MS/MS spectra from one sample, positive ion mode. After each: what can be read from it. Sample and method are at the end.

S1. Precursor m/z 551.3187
110.071;135 [C5H8N3+]
116.071;136 [C5H10NO2+]
208.108;263 [C10H14N3O2+]
213.124;999 [C10H17N2O3+]
235.083;190
304.103;211 [C13H14N5O4+]
322.114;249 [C13H16N5O5+]
322.177;198 [C16H24N3O4+]
339.203;220
533.307;176 [C26H41N6O6+]
ID: C26H43N6O7+; most likely C26H42N6O7 as [M+H]+. No structure assigned. Class: Polypeptides. Confidence 0.92. Observed at 2.5 min.

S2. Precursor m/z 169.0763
115.055;310 [C9H7+]
116.056;31
140.050;16 [C10H6N+]
141.057;22
142.065;74 [C10H8N+]
143.069;8
167.060;11
169.077;999 [C11H9N2+ precursor]
ID: The ion is C11H9N2+. Class: Indoles and derivatives. May be an in-source fragment. Confidence 1.00. Observed at 2.7 min.

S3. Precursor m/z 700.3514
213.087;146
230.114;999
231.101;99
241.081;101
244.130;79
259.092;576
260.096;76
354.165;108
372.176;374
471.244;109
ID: C30H50N7O12+; most likely C30H49N7O12 as [M+H]+. No structure assigned. Class: Carboxylic acids and derivatives. Confidence 0.97. Observed at 2.7 min.
Chance of each structure for C30H49N7O12 [M+H]+: 0.49 CCC(C)C(NC(=O)C(CCC(=O)O)NC(=O)C(N)CCC(=O)O)C(=O)NC(C(=O)N1CCCC1C(=O)NC(CC(N)=O)C(=O)O)C(C)C | 0.51 something else

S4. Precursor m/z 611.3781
171.113;520 [C8H15N2O2+]
183.150;999 [C10H19N2O+]
199.109;597 [C9H15N2O3+]
211.144;978 [C11H19N2O2+]
245.186;347 [C12H25N2O3+]
263.139;407 [C14H19N2O3+]
270.145;360 [C12H20N3O4+]
342.239;984
415.218;400 [C18H31N4O7+]
611.378;505 [C29H51N6O8+ precursor]
ID: C29H51N6O8+; most likely C29H50N6O8 as [M+H]+. No structure assigned. Class: Polypeptides. Confidence 0.95. Observed at 3.5 min.

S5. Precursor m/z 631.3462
127.087;225 [C6H11N2O+]
155.081;602 [C7H11N2O2+]
183.150;979 [C10H19N2O+]
211.145;628 [C11H19N2O2+]
217.133;172 [C13H17N2O+]
229.154;145 [C11H21N2O3+]
284.138;213
330.203;999
331.204;186
631.347;183 [C31H47N6O8+ precursor]
ID: C31H47N6O8+; most likely C31H46N6O8 as [M+H]+. No structure assigned. Confidence 0.94. Observed at 3.5 min.

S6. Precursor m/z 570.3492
86.097;115 [C5H12N+]
110.070;65 [C5H8N3+]
116.071;130 [C5H10NO2+]
215.140;491 [C10H19N2O3+]
229.154;190 [C11H21N2O3+]
230.114;109 [C9H16N3O4+]
231.098;102 [C9H15N2O5+]
243.134;999 [C11H19N2O4+]
244.136;158
356.217;307
ID: C27H48N5O8+; most likely C27H47N5O8 as [M+H]+. No structure assigned. Confidence 0.98. Observed at 3.5 min.

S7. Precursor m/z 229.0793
154.065;35
170.084;38
173.029;43
181.076;154 [C12H9N2+]
182.084;200
213.048;46 [C12H9N2S+]
214.056;999
215.059;145
216.052;45
229.080;350 [C13H13N2S+ precursor]
ID: C13H13N2S+; most likely C13H12N2S as [M+H]+. No structure assigned. Confidence 0.99. Observed at 3.9 min.
Chance of each structure for C13H12N2S [M+H]+: 0.41 1-methyl-4-methylthio-beta-carboline, CSc1cnc(C)c2[nH]c3ccccc3c12 | 0.03 CSc1ccc2c(c1)[nH]c1c(C)nccc12 (in silico) | 0.03 CSc1cc2c([nH]c3ccccc32)c(C)n1 (in silico) | 0.53 something else

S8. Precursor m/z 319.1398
160.051;369 [C8H6N3O+]
178.062;999 [C8H8N3O2+]
179.064;86
187.062;68 [C9H7N4O+]
188.046;147 [C9H6N3O2+]
206.057;321 [C9H8N3O3+]
217.072;65 [C10H9N4O2+]
255.124;86 [C14H15N4O+]
273.135;321 [C14H17N4O2+]
300.113;83
ID: C15H19N4O4+; most likely C15H18N4O4 as [M+H]+. No structure assigned. Class: Carboxylic acids and derivatives. Confidence 0.97. Observed at 4.1 min.

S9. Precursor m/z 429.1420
167.061;202 [C11H7N2+]
185.072;267 [C11H9N2O+]
195.056;146 [C12H7N2O+]
213.066;260 [C12H9N2O2+]
236.083;146 [C14H10N3O+]
252.077;102 [C14H10N3O2+]
254.093;999
255.096;145
264.077;59 [C15H10N3O2+]
282.088;198 [C15H12N3O3+]
ID: C20H21N4O7+; most likely C20H20N4O7 as [M+H]+. No structure assigned. Class: Carboxylic acids and derivatives. Confidence 0.95. Observed at 4.2 min.
Chance of each structure for C20H20N4O7 [M+H]+: 0.22 O=C(O)CCC(NC(=O)C(CO)NC(=O)c1cc2c(cn1)[nH]c1ccccc12)C(=O)O (in silico) | 0.78 something else

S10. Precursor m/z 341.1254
140.049;66 [C10H6N+]
167.061;859 [C11H7N2+]
168.064;137
185.072;999 [C11H9N2O+]
186.074;138
195.056;262 [C12H7N2O+]
212.083;267 [C12H10N3O+]
213.067;383 [C12H9N2O2+]
214.069;43
324.097;173 [C17H14N3O4+]
ID: C17H17N4O4+; most likely C17H16N4O4 as [M+H]+. No structure assigned. Confidence 0.99. Observed at 4.2 min.
Chance of each structure for C17H16N4O4 [M+H]+: 0.19 NC(=O)CCC(NC(=O)c1cc2c(cn1)[nH]c1ccccc12)C(=O)O | 0.06 NC(=O)CCC(NC(=O)c1nccc2c1[nH]c1ccccc12)C(=O)O (in silico) | 0.75 something else

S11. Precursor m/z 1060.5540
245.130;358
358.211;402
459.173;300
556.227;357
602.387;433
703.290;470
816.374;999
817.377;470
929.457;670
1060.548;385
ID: Not annotated. Observed at 4.7 min.

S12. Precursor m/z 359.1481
91.055;999 [C7H7+]
99.046;36
105.033;194 [C7H5O+]
107.049;117 [C7H7O+]
133.057;38
133.076;40
174.012;37
205.068;46
212.168;40
215.120;71
ID: C20H23O6+; most likely C20H22O6 as [M+H]+. No structure assigned. Confidence 0.93. Observed at 4.7 min.
Chance of each structure for C20H22O6 [M+H]+: 0.30 OCC(O)C1OC(c2ccccc2)OC2COC(c3ccccc3)OC21 | 0.25 OCC1OC(c2ccccc2)OC2C(CO)OC(c3ccccc3)OC12 | 0.45 something else

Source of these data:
Source given for the study: environmental samples
Instrument: maXis
Preparation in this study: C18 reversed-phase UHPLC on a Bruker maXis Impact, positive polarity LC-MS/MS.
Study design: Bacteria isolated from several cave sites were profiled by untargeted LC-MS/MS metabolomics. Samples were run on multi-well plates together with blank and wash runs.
Setting: cave
Material: bacterial isolate
Title: Cave Bacteria Metabolic Profiling
Repository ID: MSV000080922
